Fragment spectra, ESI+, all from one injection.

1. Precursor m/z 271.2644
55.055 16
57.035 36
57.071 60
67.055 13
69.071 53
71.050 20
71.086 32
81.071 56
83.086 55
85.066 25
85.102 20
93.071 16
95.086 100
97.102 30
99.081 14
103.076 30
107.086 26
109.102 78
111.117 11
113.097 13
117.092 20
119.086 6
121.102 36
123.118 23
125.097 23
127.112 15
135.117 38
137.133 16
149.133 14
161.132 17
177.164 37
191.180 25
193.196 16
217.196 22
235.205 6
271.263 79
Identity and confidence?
C17H35O2+; most likely C17H34O2 as [M+H]+. No structure assigned. Estimated probability 0.94. Elutes at 65.3 min.
Annotated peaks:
  m/z 271.263 precursor
  m/z 193.196 C14H25+ (loss of C3H10O2)
  m/z 191.180 C14H23+ (loss of C3H12O2)
  m/z 149.133 C11H17+ (loss of C6H18O2)
  m/z 137.133 C10H17+ (loss of C7H18O2)
  m/z 135.117 C10H15+ (loss of C7H20O2)
  m/z 127.112 C8H15O+ (loss of C9H20O)
  m/z 125.097 C8H13O+ (loss of C9H22O)
  m/z 123.118 C9H15+ (loss of C8H20O2)
  m/z 121.102 C9H13+ (loss of C8H22O2)
  m/z 117.092 C6H13O2+ (loss of C11H22)
  m/z 113.097 C7H13O+ (loss of C10H22O)
  m/z 111.117 C8H15+ (loss of C9H20O2)
  m/z 109.102 C8H13+ (loss of C9H22O2)
  m/z 107.086 C8H11+ (loss of C9H24O2)
  m/z 103.076 C5H11O2+ (loss of C12H24)
  m/z 99.081 C6H11O+ (loss of C11H24O)
  m/z 97.102 C7H13+ (loss of C10H22O2)
  m/z 95.086 C7H11+ (loss of C10H24O2)
  m/z 93.071 C7H9+ (loss of C10H26O2)
  m/z 85.102 C6H13+ (loss of C11H22O2)
  m/z 85.066 C5H9O+ (loss of C12H26O)
  m/z 83.086 C6H11+ (loss of C11H24O2)
  m/z 81.071 C6H9+ (loss of C11H26O2)
  m/z 71.086 C5H11+
  m/z 71.050 C4H7O+
  m/z 69.071 C5H9+
  m/z 67.055 C5H7+
  m/z 57.071 C4H9+
  m/z 57.035 C3H5O+
  m/z 55.055 C4H7+

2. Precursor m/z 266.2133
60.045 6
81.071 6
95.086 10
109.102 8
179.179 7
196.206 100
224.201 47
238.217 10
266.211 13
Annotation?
Composition C16H28NO2+; not identified further. Estimated probability 0.93. Elutes at 65.3 min.
Annotated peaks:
  m/z 266.211 precursor
  m/z 238.217 C15H28NO+ (loss of CO)
  m/z 224.201 C14H26NO+ (loss of C2H2O)
  m/z 196.206 C13H26N+ (loss of C3H2O2)
  m/z 179.179 C13H23+ (loss of C3H5NO2)
  m/z 109.102 C8H13+ (loss of C8H15NO2)
  m/z 95.086 C7H11+ (loss of C9H17NO2)
  m/z 81.071 C6H9+ (loss of C10H19NO2)
  m/z 60.045 C2H6NO+

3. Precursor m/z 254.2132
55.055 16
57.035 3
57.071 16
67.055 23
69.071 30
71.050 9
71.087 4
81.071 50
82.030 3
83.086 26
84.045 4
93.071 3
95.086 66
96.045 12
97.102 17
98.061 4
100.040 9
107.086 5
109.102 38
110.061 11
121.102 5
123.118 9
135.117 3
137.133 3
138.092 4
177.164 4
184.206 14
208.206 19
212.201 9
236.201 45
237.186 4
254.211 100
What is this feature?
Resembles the [M+H]+ spectrum of 2-hydroxypentadecanal oxime (CCCCCCCCCCCCCC(O)C=NO, m/z 258.2428); the precursor differs by -H4. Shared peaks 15, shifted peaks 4. Formula C15H27NO2, [M+H]+. The link is tentative. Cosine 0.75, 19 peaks. Elutes at 65.2 min.
Annotated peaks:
  m/z 254.211 precursor
  m/z 236.201 C15H26NO+ (loss of H2O)
  m/z 123.118 C9H15+ (loss of C6H13NO2)
  m/z 121.102 C9H13+ (loss of C6H15NO2)
  m/z 109.102 C8H13+ (loss of C7H15NO2)
  m/z 107.086 C8H11+ (loss of C7H17NO2)
  m/z 97.102 C7H13+ (loss of C8H15NO2)
  m/z 96.045 C5H6NO+ (loss of C10H22O)
  m/z 95.086 C7H11+ (loss of C8H17NO2)
  m/z 93.071 C7H9+ (loss of C8H19NO2)
  m/z 83.086 C6H11+ (loss of C9H17NO2)
  m/z 82.030 C4H4NO+ (loss of C11H24O)
  m/z 81.071 C6H9+ (loss of C9H19NO2)
  m/z 71.087 C5H11+ (loss of C10H17NO2)
  m/z 69.071 C5H9+ (loss of C10H19NO2)
  m/z 67.055 C5H7+ (loss of C10H21NO2)
  m/z 57.071 C4H9+ (loss of C11H19NO2)
  m/z 55.055 C4H7+ (loss of C11H21NO2)

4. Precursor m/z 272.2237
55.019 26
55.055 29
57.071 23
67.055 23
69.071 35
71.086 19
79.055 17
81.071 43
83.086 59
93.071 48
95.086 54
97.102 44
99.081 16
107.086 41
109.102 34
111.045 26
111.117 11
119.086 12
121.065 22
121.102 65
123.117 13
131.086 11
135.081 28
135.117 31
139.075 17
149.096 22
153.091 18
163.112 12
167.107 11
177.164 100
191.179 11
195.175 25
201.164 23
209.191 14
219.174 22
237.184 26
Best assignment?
C15H30NO3+; most likely C15H26O3 as [M+NH4]+. No structure assigned. Estimated probability 0.95. Elutes at 65.3 min.
Annotated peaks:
  m/z 237.184 C15H25O2+ (loss of H2O + NH3)
  m/z 219.174 C15H23O+ (loss of 2 H2O + NH3)
  m/z 209.191 C14H25O+ (loss of CH5NO2)
  m/z 201.164 C15H21+ (loss of H9NO3)
  m/z 195.175 C13H23O+ (loss of C2H7NO2)
  m/z 191.179 C14H23+ (loss of CH7NO3)
  m/z 177.164 C13H21+ (loss of C2H9NO3)
  m/z 149.096 C10H13O+ (loss of C5H17NO2)
  m/z 139.075 C8H11O2+ (loss of C7H19NO)
  m/z 135.117 C10H15+ (loss of C5H15NO3)
  m/z 135.081 C9H11O+ (loss of C6H19NO2)
  m/z 131.086 C10H11+ (loss of C5H19NO3)
  m/z 123.117 C9H15+ (loss of C6H15NO3)
  m/z 121.102 C9H13+ (loss of C6H17NO3)
  m/z 121.065 C8H9O+ (loss of C7H21NO2)
  m/z 119.086 C9H11+ (loss of C6H19NO3)
  m/z 111.117 C8H15+ (loss of C7H15NO3)
  m/z 111.045 C6H7O2+ (loss of C9H23NO)
  m/z 109.102 C8H13+ (loss of C7H17NO3)
  m/z 107.086 C8H11+ (loss of C7H19NO3)
  m/z 99.081 C6H11O+ (loss of C9H19NO2)
  m/z 97.102 C7H13+ (loss of C8H17NO3)
  m/z 95.086 C7H11+ (loss of C8H19NO3)
  m/z 93.071 C7H9+ (loss of C8H21NO3)
  m/z 83.086 C6H11+ (loss of C9H19NO3)
  m/z 81.071 C6H9+ (loss of C9H21NO3)
  m/z 79.055 C6H7+ (loss of C9H23NO3)
  m/z 71.086 C5H11+
  m/z 69.071 C5H9+
  m/z 67.055 C5H7+
  m/z 57.071 C4H9+
  m/z 55.055 C4H7+
  m/z 55.019 C3H3O+

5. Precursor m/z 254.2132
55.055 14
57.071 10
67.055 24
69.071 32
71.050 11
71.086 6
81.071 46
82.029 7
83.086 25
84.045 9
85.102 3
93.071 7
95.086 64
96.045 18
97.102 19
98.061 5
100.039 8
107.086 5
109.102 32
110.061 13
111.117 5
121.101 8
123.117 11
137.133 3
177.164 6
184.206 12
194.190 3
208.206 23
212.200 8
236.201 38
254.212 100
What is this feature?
Composition C15H28NO2+; not identified further. Estimated probability 0.99. Elutes at 65.3 min.
Annotated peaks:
  m/z 254.212 precursor
  m/z 236.201 C15H26NO+ (loss of H2O)
  m/z 212.200 C13H26NO+ (loss of C2H2O)
  m/z 208.206 C14H26N+ (loss of CH2O2)
  m/z 194.190 C13H24N+ (loss of C2H4O2)
  m/z 184.206 C12H26N+ (loss of C3H2O2)
  m/z 177.164 C13H21+ (loss of C2H7NO2)
  m/z 137.133 C10H17+ (loss of C5H11NO2)
  m/z 123.117 C9H15+ (loss of C6H13NO2)
  m/z 121.101 C9H13+ (loss of C6H15NO2)
  m/z 111.117 C8H15+ (loss of C7H13NO2)
  m/z 110.061 C6H8NO+ (loss of C9H20O)
  m/z 109.102 C8H13+ (loss of C7H15NO2)
  m/z 107.086 C8H11+ (loss of C7H17NO2)
  m/z 100.039 C4H6NO2+ (loss of C11H22)
  m/z 98.061 C5H8NO+ (loss of C10H20O)
  m/z 97.102 C7H13+ (loss of C8H15NO2)
  m/z 96.045 C5H6NO+ (loss of C10H22O)
  m/z 95.086 C7H11+ (loss of C8H17NO2)
  m/z 93.071 C7H9+ (loss of C8H19NO2)
  m/z 85.102 C6H13+ (loss of C9H15NO2)
  m/z 84.045 C4H6NO+ (loss of C11H22O)
  m/z 83.086 C6H11+ (loss of C9H17NO2)
  m/z 82.029 C4H4NO+ (loss of C11H24O)
  m/z 81.071 C6H9+ (loss of C9H19NO2)
  m/z 71.086 C5H11+ (loss of C10H17NO2)
  m/z 71.050 C4H7O+ (loss of C11H21NO)
  m/z 69.071 C5H9+ (loss of C10H19NO2)
  m/z 67.055 C5H7+ (loss of C10H21NO2)
  m/z 57.071 C4H9+ (loss of C11H19NO2)
  m/z 55.055 C4H7+ (loss of C11H21NO2)

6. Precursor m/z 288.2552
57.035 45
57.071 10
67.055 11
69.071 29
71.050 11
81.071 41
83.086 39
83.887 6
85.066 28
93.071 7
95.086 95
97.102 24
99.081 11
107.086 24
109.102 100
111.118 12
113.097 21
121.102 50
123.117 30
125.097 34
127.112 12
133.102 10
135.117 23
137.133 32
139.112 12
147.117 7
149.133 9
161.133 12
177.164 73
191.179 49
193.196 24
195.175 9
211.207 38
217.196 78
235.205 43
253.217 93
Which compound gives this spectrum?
C16H34NO3+; most likely C16H30O3 as [M+NH4]+. No structure assigned. Estimated probability 0.99. Elutes at 65.2 min.
Annotated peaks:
  m/z 253.217 C16H29O2+ (loss of H2O + NH3)
  m/z 235.205 C16H27O+ (loss of 2 H2O + NH3)
  m/z 217.196 C16H25+ (loss of H9NO3)
  m/z 211.207 C14H27O+ (loss of C2H7NO2)
  m/z 195.175 C13H23O+ (loss of C3H11NO2)
  m/z 193.196 C14H25+ (loss of C2H9NO3)
  m/z 191.179 C14H23+ (loss of C2H11NO3)
  m/z 177.164 C13H21+ (loss of C3H13NO3)
  m/z 149.133 C11H17+ (loss of C5H17NO3)
  m/z 147.117 C11H15+ (loss of C5H19NO3)
  m/z 139.112 C9H15O+ (loss of C7H19NO2)
  m/z 137.133 C10H17+ (loss of C6H17NO3)
  m/z 135.117 C10H15+ (loss of C6H19NO3)
  m/z 133.102 C10H13+ (loss of C6H21NO3)
  m/z 127.112 C8H15O+ (loss of C8H19NO2)
  m/z 125.097 C8H13O+ (loss of C8H21NO2)
  m/z 123.117 C9H15+ (loss of C7H19NO3)
  m/z 121.102 C9H13+ (loss of C7H21NO3)
  m/z 113.097 C7H13O+ (loss of C9H21NO2)
  m/z 111.118 C8H15+ (loss of C8H19NO3)
  m/z 109.102 C8H13+ (loss of C8H21NO3)
  m/z 107.086 C8H11+ (loss of C8H23NO3)
  m/z 99.081 C6H11O+ (loss of C10H23NO2)
  m/z 97.102 C7H13+ (loss of C9H21NO3)
  m/z 95.086 C7H11+ (loss of C9H23NO3)
  m/z 93.071 C7H9+ (loss of C9H25NO3)
  m/z 85.066 C5H9O+
  m/z 83.086 C6H11+
  m/z 81.071 C6H9+
  m/z 71.050 C4H7O+
  m/z 69.071 C5H9+
  m/z 67.055 C5H7+
  m/z 57.071 C4H9+
  m/z 57.035 C3H5O+

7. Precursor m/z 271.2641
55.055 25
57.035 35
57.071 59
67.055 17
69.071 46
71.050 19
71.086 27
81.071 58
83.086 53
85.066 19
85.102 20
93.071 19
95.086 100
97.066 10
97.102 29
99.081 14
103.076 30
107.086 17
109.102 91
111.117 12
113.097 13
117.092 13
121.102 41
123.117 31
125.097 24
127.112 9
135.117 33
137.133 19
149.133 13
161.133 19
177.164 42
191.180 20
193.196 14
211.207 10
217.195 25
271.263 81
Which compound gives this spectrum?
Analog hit: FA 18:1 | [M+H]+ | delta -12.0000 | -C. (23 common, 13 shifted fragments) That gives C17H34O2 ([M+H]+). Treat the relationship as a lead only. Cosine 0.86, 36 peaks. Elutes at 65.2 min.
Annotated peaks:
  m/z 271.263 precursor
  m/z 193.196 C14H25+ (loss of C3H10O2)
  m/z 149.133 C11H17+ (loss of C6H18O2)
  m/z 137.133 C10H17+ (loss of C7H18O2)
  m/z 135.117 C10H15+ (loss of C7H20O2)
  m/z 127.112 C8H15O+ (loss of C9H20O)
  m/z 125.097 C8H13O+ (loss of C9H22O)
  m/z 123.117 C9H15+ (loss of C8H20O2)
  m/z 121.102 C9H13+ (loss of C8H22O2)
  m/z 113.097 C7H13O+ (loss of C10H22O)
  m/z 111.117 C8H15+ (loss of C9H20O2)
  m/z 109.102 C8H13+ (loss of C9H22O2)
  m/z 107.086 C8H11+ (loss of C9H24O2)
  m/z 99.081 C6H11O+ (loss of C11H24O)
  m/z 97.102 C7H13+ (loss of C10H22O2)
  m/z 97.066 C6H9O+ (loss of C11H26O)
  m/z 95.086 C7H11+ (loss of C10H24O2)
  m/z 93.071 C7H9+ (loss of C10H26O2)
  m/z 85.102 C6H13+ (loss of C11H22O2)
  m/z 85.066 C5H9O+ (loss of C12H26O)
  m/z 83.086 C6H11+ (loss of C11H24O2)
  m/z 81.071 C6H9+ (loss of C11H26O2)
  m/z 71.086 C5H11+
  m/z 71.050 C4H7O+
  m/z 69.071 C5H9+
  m/z 67.055 C5H7+
  m/z 57.071 C4H9+
  m/z 57.035 C3H5O+
  m/z 55.055 C4H7+

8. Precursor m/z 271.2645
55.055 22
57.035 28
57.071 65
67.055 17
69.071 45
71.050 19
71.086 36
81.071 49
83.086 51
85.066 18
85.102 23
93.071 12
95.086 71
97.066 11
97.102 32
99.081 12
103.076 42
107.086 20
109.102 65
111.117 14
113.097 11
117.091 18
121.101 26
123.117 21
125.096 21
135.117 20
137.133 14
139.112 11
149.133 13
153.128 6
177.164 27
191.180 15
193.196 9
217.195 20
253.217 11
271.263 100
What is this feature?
C17H35O2+; most likely C17H34O2 as [M+H]+. No structure assigned. Estimated probability 0.95. Elutes at 65.3 min.
Annotated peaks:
  m/z 271.263 precursor
  m/z 193.196 C14H25+ (loss of C3H10O2)
  m/z 191.180 C14H23+ (loss of C3H12O2)
  m/z 149.133 C11H17+ (loss of C6H18O2)
  m/z 139.112 C9H15O+ (loss of C8H20O)
  m/z 137.133 C10H17+ (loss of C7H18O2)
  m/z 135.117 C10H15+ (loss of C7H20O2)
  m/z 125.096 C8H13O+ (loss of C9H22O)
  m/z 123.117 C9H15+ (loss of C8H20O2)
  m/z 121.101 C9H13+ (loss of C8H22O2)
  m/z 117.091 C6H13O2+ (loss of C11H22)
  m/z 113.097 C7H13O+ (loss of C10H22O)
  m/z 111.117 C8H15+ (loss of C9H20O2)
  m/z 109.102 C8H13+ (loss of C9H22O2)
  m/z 107.086 C8H11+ (loss of C9H24O2)
  m/z 103.076 C5H11O2+ (loss of C12H24)
  m/z 99.081 C6H11O+ (loss of C11H24O)
  m/z 97.102 C7H13+ (loss of C10H22O2)
  m/z 97.066 C6H9O+ (loss of C11H26O)
  m/z 95.086 C7H11+ (loss of C10H24O2)
  m/z 93.071 C7H9+ (loss of C10H26O2)
  m/z 85.102 C6H13+ (loss of C11H22O2)
  m/z 85.066 C5H9O+ (loss of C12H26O)
  m/z 83.086 C6H11+ (loss of C11H24O2)
  m/z 81.071 C6H9+ (loss of C11H26O2)
  m/z 71.086 C5H11+
  m/z 71.050 C4H7O+
  m/z 69.071 C5H9+
  m/z 67.055 C5H7+
  m/z 57.071 C4H9+
  m/z 57.035 C3H5O+
  m/z 55.055 C4H7+

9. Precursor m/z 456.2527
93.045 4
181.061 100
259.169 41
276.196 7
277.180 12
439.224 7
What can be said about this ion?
Composition C25H34N3O5+; not identified further. Estimated probability 1.00. Elutes at 65.3 min.
Annotated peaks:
  m/z 439.224 C25H31N2O5+ (loss of NH3)
  m/z 277.180 C17H25O3+ (loss of C8H9N3O2)
  m/z 276.196 C17H26NO2+ (loss of C8H8N2O3)
  m/z 259.169 C17H23O2+ (loss of C8H11N3O3)
  m/z 181.061 C8H9N2O3+
  m/z 93.045 C5H5N2+

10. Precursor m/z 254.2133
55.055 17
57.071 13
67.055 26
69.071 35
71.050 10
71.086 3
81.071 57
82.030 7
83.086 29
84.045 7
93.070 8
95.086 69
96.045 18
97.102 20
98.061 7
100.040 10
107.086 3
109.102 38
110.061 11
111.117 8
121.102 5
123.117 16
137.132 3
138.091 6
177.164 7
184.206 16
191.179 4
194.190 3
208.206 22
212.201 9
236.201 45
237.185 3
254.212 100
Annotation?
Level 3: related to the [M+H]+ ion of 2-hydroxypentadecanal oxime, CCCCCCCCCCCCCC(O)C=NO, with -H4 (-4.0313 Da). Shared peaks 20, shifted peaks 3. So [M+H]+ of C15H27NO2. The scaffold is a hypothesis. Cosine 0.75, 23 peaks. Elutes at 65.3 min.
Annotated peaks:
  m/z 254.212 precursor
  m/z 236.201 C15H26NO+ (loss of H2O)
  m/z 194.190 C13H24N+ (loss of C2H4O2)
  m/z 123.117 C9H15+ (loss of C6H13NO2)
  m/z 121.102 C9H13+ (loss of C6H15NO2)
  m/z 111.117 C8H15+ (loss of C7H13NO2)
  m/z 109.102 C8H13+ (loss of C7H15NO2)
  m/z 107.086 C8H11+ (loss of C7H17NO2)
  m/z 97.102 C7H13+ (loss of C8H15NO2)
  m/z 96.045 C5H6NO+ (loss of C10H22O)
  m/z 95.086 C7H11+ (loss of C8H17NO2)
  m/z 93.070 C7H9+ (loss of C8H19NO2)
  m/z 83.086 C6H11+ (loss of C9H17NO2)
  m/z 82.030 C4H4NO+ (loss of C11H24O)
  m/z 81.071 C6H9+ (loss of C9H19NO2)
  m/z 71.086 C5H11+ (loss of C10H17NO2)
  m/z 69.071 C5H9+ (loss of C10H19NO2)
  m/z 67.055 C5H7+ (loss of C10H21NO2)
  m/z 57.071 C4H9+ (loss of C11H19NO2)
  m/z 55.055 C4H7+ (loss of C11H21NO2)

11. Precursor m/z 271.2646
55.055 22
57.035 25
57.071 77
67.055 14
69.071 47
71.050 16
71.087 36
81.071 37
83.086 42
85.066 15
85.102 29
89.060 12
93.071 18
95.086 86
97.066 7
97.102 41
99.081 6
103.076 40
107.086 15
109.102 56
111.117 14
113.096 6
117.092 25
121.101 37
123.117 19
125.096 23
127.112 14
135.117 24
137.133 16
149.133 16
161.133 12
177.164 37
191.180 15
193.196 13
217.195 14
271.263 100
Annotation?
C17H35O2+; most likely C17H34O2 as [M+H]+. No structure assigned. Estimated probability 0.94. Elutes at 65.3 min.
Annotated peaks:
  m/z 271.263 precursor
  m/z 193.196 C14H25+ (loss of C3H10O2)
  m/z 191.180 C14H23+ (loss of C3H12O2)
  m/z 149.133 C11H17+ (loss of C6H18O2)
  m/z 137.133 C10H17+ (loss of C7H18O2)
  m/z 135.117 C10H15+ (loss of C7H20O2)
  m/z 127.112 C8H15O+ (loss of C9H20O)
  m/z 125.096 C8H13O+ (loss of C9H22O)
  m/z 123.117 C9H15+ (loss of C8H20O2)
  m/z 121.101 C9H13+ (loss of C8H22O2)
  m/z 117.092 C6H13O2+ (loss of C11H22)
  m/z 113.096 C7H13O+ (loss of C10H22O)
  m/z 111.117 C8H15+ (loss of C9H20O2)
  m/z 109.102 C8H13+ (loss of C9H22O2)
  m/z 107.086 C8H11+ (loss of C9H24O2)
  m/z 103.076 C5H11O2+ (loss of C12H24)
  m/z 99.081 C6H11O+ (loss of C11H24O)
  m/z 97.102 C7H13+ (loss of C10H22O2)
  m/z 97.066 C6H9O+ (loss of C11H26O)
  m/z 95.086 C7H11+ (loss of C10H24O2)
  m/z 93.071 C7H9+ (loss of C10H26O2)
  m/z 85.102 C6H13+ (loss of C11H22O2)
  m/z 85.066 C5H9O+ (loss of C12H26O)
  m/z 83.086 C6H11+ (loss of C11H24O2)
  m/z 81.071 C6H9+ (loss of C11H26O2)
  m/z 71.087 C5H11+
  m/z 71.050 C4H7O+
  m/z 69.071 C5H9+
  m/z 67.055 C5H7+
  m/z 57.071 C4H9+
  m/z 57.035 C3H5O+
  m/z 55.055 C4H7+

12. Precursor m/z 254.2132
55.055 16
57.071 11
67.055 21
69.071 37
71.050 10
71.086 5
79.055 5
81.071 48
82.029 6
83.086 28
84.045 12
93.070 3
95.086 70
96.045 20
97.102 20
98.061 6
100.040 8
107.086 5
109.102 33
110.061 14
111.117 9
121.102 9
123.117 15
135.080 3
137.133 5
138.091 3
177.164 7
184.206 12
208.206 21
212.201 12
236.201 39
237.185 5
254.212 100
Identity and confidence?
Composition C15H28NO2+; not identified further. Estimated probability 0.99. Elutes at 65.3 min.
Annotated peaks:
  m/z 254.212 precursor
  m/z 237.185 C15H25O2+ (loss of NH3)
  m/z 236.201 C15H26NO+ (loss of H2O)
  m/z 212.201 C13H26NO+ (loss of C2H2O)
  m/z 208.206 C14H26N+ (loss of CH2O2)
  m/z 184.206 C12H26N+ (loss of C3H2O2)
  m/z 177.164 C13H21+ (loss of C2H7NO2)
  m/z 138.091 C8H12NO+ (loss of C7H16O)
  m/z 137.133 C10H17+ (loss of C5H11NO2)
  m/z 135.080 C9H11O+ (loss of C6H17NO)
  m/z 123.117 C9H15+ (loss of C6H13NO2)
  m/z 121.102 C9H13+ (loss of C6H15NO2)
  m/z 111.117 C8H15+ (loss of C7H13NO2)
  m/z 110.061 C6H8NO+ (loss of C9H20O)
  m/z 109.102 C8H13+ (loss of C7H15NO2)
  m/z 107.086 C8H11+ (loss of C7H17NO2)
  m/z 100.040 C4H6NO2+ (loss of C11H22)
  m/z 98.061 C5H8NO+ (loss of C10H20O)
  m/z 97.102 C7H13+ (loss of C8H15NO2)
  m/z 96.045 C5H6NO+ (loss of C10H22O)
  m/z 95.086 C7H11+ (loss of C8H17NO2)
  m/z 93.070 C7H9+ (loss of C8H19NO2)
  m/z 84.045 C4H6NO+ (loss of C11H22O)
  m/z 83.086 C6H11+ (loss of C9H17NO2)
  m/z 82.029 C4H4NO+ (loss of C11H24O)
  m/z 81.071 C6H9+ (loss of C9H19NO2)
  m/z 79.055 C6H7+ (loss of C9H21NO2)
  m/z 71.086 C5H11+ (loss of C10H17NO2)
  m/z 71.050 C4H7O+ (loss of C11H21NO)
  m/z 69.071 C5H9+ (loss of C10H19NO2)
  m/z 67.055 C5H7+ (loss of C10H21NO2)
  m/z 57.071 C4H9+ (loss of C11H19NO2)
  m/z 55.055 C4H7+ (loss of C11H21NO2)

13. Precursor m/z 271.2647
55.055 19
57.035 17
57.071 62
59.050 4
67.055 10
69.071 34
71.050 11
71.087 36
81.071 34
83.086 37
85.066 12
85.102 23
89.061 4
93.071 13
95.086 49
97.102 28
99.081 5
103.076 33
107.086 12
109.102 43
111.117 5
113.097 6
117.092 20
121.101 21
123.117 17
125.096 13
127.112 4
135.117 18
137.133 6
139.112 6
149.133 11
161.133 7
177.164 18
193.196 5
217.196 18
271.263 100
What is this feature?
C17H35O2+; most likely C17H34O2 as [M+H]+. No structure assigned. Likely class: Fatty Acyls. Estimated probability 0.95. Elutes at 65.3 min.
Annotated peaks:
  m/z 271.263 precursor
  m/z 193.196 C14H25+ (loss of C3H10O2)
  m/z 149.133 C11H17+ (loss of C6H18O2)
  m/z 139.112 C9H15O+ (loss of C8H20O)
  m/z 137.133 C10H17+ (loss of C7H18O2)
  m/z 135.117 C10H15+ (loss of C7H20O2)
  m/z 127.112 C8H15O+ (loss of C9H20O)
  m/z 125.096 C8H13O+ (loss of C9H22O)
  m/z 123.117 C9H15+ (loss of C8H20O2)
  m/z 121.101 C9H13+ (loss of C8H22O2)
  m/z 117.092 C6H13O2+ (loss of C11H22)
  m/z 113.097 C7H13O+ (loss of C10H22O)
  m/z 111.117 C8H15+ (loss of C9H20O2)
  m/z 109.102 C8H13+ (loss of C9H22O2)
  m/z 107.086 C8H11+ (loss of C9H24O2)
  m/z 103.076 C5H11O2+ (loss of C12H24)
  m/z 99.081 C6H11O+ (loss of C11H24O)
  m/z 97.102 C7H13+ (loss of C10H22O2)
  m/z 95.086 C7H11+ (loss of C10H24O2)
  m/z 93.071 C7H9+ (loss of C10H26O2)
  m/z 85.102 C6H13+ (loss of C11H22O2)
  m/z 85.066 C5H9O+ (loss of C12H26O)
  m/z 83.086 C6H11+ (loss of C11H24O2)
  m/z 81.071 C6H9+ (loss of C11H26O2)
  m/z 71.087 C5H11+
  m/z 71.050 C4H7O+
  m/z 69.071 C5H9+
  m/z 67.055 C5H7+
  m/z 59.050 C3H7O+
  m/z 57.071 C4H9+
  m/z 57.035 C3H5O+

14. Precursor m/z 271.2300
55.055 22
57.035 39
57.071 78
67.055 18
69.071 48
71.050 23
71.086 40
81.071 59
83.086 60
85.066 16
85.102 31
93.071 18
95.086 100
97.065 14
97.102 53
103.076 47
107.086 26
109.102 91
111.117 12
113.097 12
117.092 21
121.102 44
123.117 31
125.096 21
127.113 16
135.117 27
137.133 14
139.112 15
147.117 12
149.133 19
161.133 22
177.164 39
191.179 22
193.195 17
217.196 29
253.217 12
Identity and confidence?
Composition C16H31O3+; not identified further. Estimated probability 0.97. Elutes at 65.3 min.
Annotated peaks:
  m/z 253.217 C16H29O2+ (loss of H2O)
  m/z 217.196 C16H25+ (loss of 3 H2O)
  m/z 193.195 C14H25+ (loss of C2H6O3)
  m/z 191.179 C14H23+ (loss of C2H8O3)
  m/z 177.164 C13H21+ (loss of C3H10O3)
  m/z 149.133 C11H17+ (loss of C5H14O3)
  m/z 147.117 C11H15+ (loss of C5H16O3)
  m/z 139.112 C9H15O+ (loss of C7H16O2)
  m/z 137.133 C10H17+ (loss of C6H14O3)
  m/z 135.117 C10H15+ (loss of C6H16O3)
  m/z 127.113 C8H15O+ (loss of C8H16O2)
  m/z 125.096 C8H13O+ (loss of C8H18O2)
  m/z 123.117 C9H15+ (loss of C7H16O3)
  m/z 121.102 C9H13+ (loss of C7H18O3)
  m/z 117.092 C6H13O2+ (loss of C10H18O)
  m/z 113.097 C7H13O+ (loss of C9H18O2)
  m/z 111.117 C8H15+ (loss of C8H16O3)
  m/z 109.102 C8H13+ (loss of C8H18O3)
  m/z 107.086 C8H11+ (loss of C8H20O3)
  m/z 103.076 C5H11O2+ (loss of C11H20O)
  m/z 97.102 C7H13+ (loss of C9H18O3)
  m/z 97.065 C6H9O+ (loss of C10H22O2)
  m/z 95.086 C7H11+ (loss of C9H20O3)
  m/z 93.071 C7H9+ (loss of C9H22O3)
  m/z 85.102 C6H13+ (loss of C10H18O3)
  m/z 85.066 C5H9O+ (loss of C11H22O2)
  m/z 83.086 C6H11+ (loss of C10H20O3)
  m/z 81.071 C6H9+ (loss of C10H22O3)
  m/z 71.086 C5H11+
  m/z 71.050 C4H7O+
  m/z 69.071 C5H9+
  m/z 67.055 C5H7+
  m/z 57.071 C4H9+
  m/z 57.035 C3H5O+

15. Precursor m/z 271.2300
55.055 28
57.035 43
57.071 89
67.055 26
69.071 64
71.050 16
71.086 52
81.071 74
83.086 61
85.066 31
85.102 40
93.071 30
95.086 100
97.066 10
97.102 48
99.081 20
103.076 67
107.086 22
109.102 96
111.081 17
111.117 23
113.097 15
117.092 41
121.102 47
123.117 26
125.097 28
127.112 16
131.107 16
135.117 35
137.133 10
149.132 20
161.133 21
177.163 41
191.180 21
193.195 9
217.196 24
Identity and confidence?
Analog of FA 14:1; mass difference +44.0262, +C2H4O. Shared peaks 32, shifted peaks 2. Ion C16H31O3+, neutral C16H30O3. Treat the relationship as a lead only. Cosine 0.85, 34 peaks. Elutes at 65.3 min.
Annotated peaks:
  m/z 191.180 C14H23+ (loss of C2H8O3)
  m/z 149.132 C11H17+ (loss of C5H14O3)
  m/z 137.133 C10H17+ (loss of C6H14O3)
  m/z 135.117 C10H15+ (loss of C6H16O3)
  m/z 127.112 C8H15O+ (loss of C8H16O2)
  m/z 125.097 C8H13O+ (loss of C8H18O2)
  m/z 123.117 C9H15+ (loss of C7H16O3)
  m/z 121.102 C9H13+ (loss of C7H18O3)
  m/z 117.092 C6H13O2+ (loss of C10H18O)
  m/z 113.097 C7H13O+ (loss of C9H18O2)
  m/z 111.117 C8H15+ (loss of C8H16O3)
  m/z 111.081 C7H11O+ (loss of C9H20O2)
  m/z 109.102 C8H13+ (loss of C8H18O3)
  m/z 107.086 C8H11+ (loss of C8H20O3)
  m/z 103.076 C5H11O2+ (loss of C11H20O)
  m/z 99.081 C6H11O+ (loss of C10H20O2)
  m/z 97.102 C7H13+ (loss of C9H18O3)
  m/z 97.066 C6H9O+ (loss of C10H22O2)
  m/z 95.086 C7H11+ (loss of C9H20O3)
  m/z 93.071 C7H9+ (loss of C9H22O3)
  m/z 85.102 C6H13+ (loss of C10H18O3)
  m/z 85.066 C5H9O+ (loss of C11H22O2)
  m/z 83.086 C6H11+ (loss of C10H20O3)
  m/z 81.071 C6H9+ (loss of C10H22O3)
  m/z 71.086 C5H11+
  m/z 71.050 C4H7O+
  m/z 69.071 C5H9+
  m/z 67.055 C5H7+
  m/z 57.071 C4H9+
  m/z 57.035 C3H5O+
  m/z 55.055 C4H7+

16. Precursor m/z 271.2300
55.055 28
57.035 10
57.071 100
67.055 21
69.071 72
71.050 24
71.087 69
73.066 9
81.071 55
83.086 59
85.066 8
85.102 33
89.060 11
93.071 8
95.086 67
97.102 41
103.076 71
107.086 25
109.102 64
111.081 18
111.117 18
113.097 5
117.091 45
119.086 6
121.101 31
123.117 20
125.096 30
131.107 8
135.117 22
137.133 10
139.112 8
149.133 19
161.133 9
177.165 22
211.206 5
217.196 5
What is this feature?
Level 3: related to FA 14:1, with +C2H4O (+44.0262 Da). (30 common, 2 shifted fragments) Formula C16H30O3, [M+H]+. The scaffold is a hypothesis. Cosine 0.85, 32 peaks. Elutes at 65.3 min.
Annotated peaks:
  m/z 149.133 C11H17+ (loss of C5H14O3)
  m/z 139.112 C9H15O+ (loss of C7H16O2)
  m/z 137.133 C10H17+ (loss of C6H14O3)
  m/z 135.117 C10H15+ (loss of C6H16O3)
  m/z 125.096 C8H13O+ (loss of C8H18O2)
  m/z 123.117 C9H15+ (loss of C7H16O3)
  m/z 121.101 C9H13+ (loss of C7H18O3)
  m/z 117.091 C6H13O2+ (loss of C10H18O)
  m/z 113.097 C7H13O+ (loss of C9H18O2)
  m/z 111.117 C8H15+ (loss of C8H16O3)
  m/z 111.081 C7H11O+ (loss of C9H20O2)
  m/z 109.102 C8H13+ (loss of C8H18O3)
  m/z 107.086 C8H11+ (loss of C8H20O3)
  m/z 103.076 C5H11O2+ (loss of C11H20O)
  m/z 97.102 C7H13+ (loss of C9H18O3)
  m/z 95.086 C7H11+ (loss of C9H20O3)
  m/z 93.071 C7H9+ (loss of C9H22O3)
  m/z 85.102 C6H13+ (loss of C10H18O3)
  m/z 85.066 C5H9O+ (loss of C11H22O2)
  m/z 83.086 C6H11+ (loss of C10H20O3)
  m/z 81.071 C6H9+ (loss of C10H22O3)
  m/z 73.066 C4H9O+ (loss of C12H22O2)
  m/z 71.087 C5H11+
  m/z 71.050 C4H7O+
  m/z 69.071 C5H9+
  m/z 67.055 C5H7+
  m/z 57.071 C4H9+
  m/z 57.035 C3H5O+
  m/z 55.055 C4H7+

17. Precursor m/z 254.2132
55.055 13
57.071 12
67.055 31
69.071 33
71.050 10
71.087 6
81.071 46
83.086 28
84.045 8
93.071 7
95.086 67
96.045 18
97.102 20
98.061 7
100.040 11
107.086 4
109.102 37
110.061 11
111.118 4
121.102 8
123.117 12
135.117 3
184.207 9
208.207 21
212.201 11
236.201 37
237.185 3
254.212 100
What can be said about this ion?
Composition C15H28NO2+; not identified further. Estimated probability 0.99. Elutes at 65.3 min.
Annotated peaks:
  m/z 254.212 precursor
  m/z 237.185 C15H25O2+ (loss of NH3)
  m/z 236.201 C15H26NO+ (loss of H2O)
  m/z 212.201 C13H26NO+ (loss of C2H2O)
  m/z 208.207 C14H26N+ (loss of CH2O2)
  m/z 184.207 C12H26N+ (loss of C3H2O2)
  m/z 135.117 C10H15+ (loss of C5H13NO2)
  m/z 123.117 C9H15+ (loss of C6H13NO2)
  m/z 121.102 C9H13+ (loss of C6H15NO2)
  m/z 111.118 C8H15+ (loss of C7H13NO2)
  m/z 110.061 C6H8NO+ (loss of C9H20O)
  m/z 109.102 C8H13+ (loss of C7H15NO2)
  m/z 107.086 C8H11+ (loss of C7H17NO2)
  m/z 100.040 C4H6NO2+ (loss of C11H22)
  m/z 98.061 C5H8NO+ (loss of C10H20O)
  m/z 97.102 C7H13+ (loss of C8H15NO2)
  m/z 96.045 C5H6NO+ (loss of C10H22O)
  m/z 95.086 C7H11+ (loss of C8H17NO2)
  m/z 93.071 C7H9+ (loss of C8H19NO2)
  m/z 84.045 C4H6NO+ (loss of C11H22O)
  m/z 83.086 C6H11+ (loss of C9H17NO2)
  m/z 81.071 C6H9+ (loss of C9H19NO2)
  m/z 71.087 C5H11+ (loss of C10H17NO2)
  m/z 71.050 C4H7O+ (loss of C11H21NO)
  m/z 69.071 C5H9+ (loss of C10H19NO2)
  m/z 67.055 C5H7+ (loss of C10H21NO2)
  m/z 57.071 C4H9+ (loss of C11H19NO2)

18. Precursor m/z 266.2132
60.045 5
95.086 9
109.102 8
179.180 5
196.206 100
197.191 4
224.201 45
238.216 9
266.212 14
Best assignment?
Composition C16H28NO2+; not identified further. Estimated probability 0.93. Elutes at 65.3 min.
Annotated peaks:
  m/z 266.212 precursor
  m/z 238.216 C15H28NO+ (loss of CO)
  m/z 224.201 C14H26NO+ (loss of C2H2O)
  m/z 197.191 C13H25O+ (loss of C3H3NO)
  m/z 196.206 C13H26N+ (loss of C3H2O2)
  m/z 179.180 C13H23+ (loss of C3H5NO2)
  m/z 109.102 C8H13+ (loss of C8H15NO2)
  m/z 95.086 C7H11+ (loss of C9H17NO2)
  m/z 60.045 C2H6NO+

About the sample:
Sample origin: Streptomyces coelicolor
Acquired on: Diones UltiMate 3000
Preparation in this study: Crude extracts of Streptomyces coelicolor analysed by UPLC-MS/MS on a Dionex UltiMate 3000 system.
Dataset: Streptomyces data August 2019
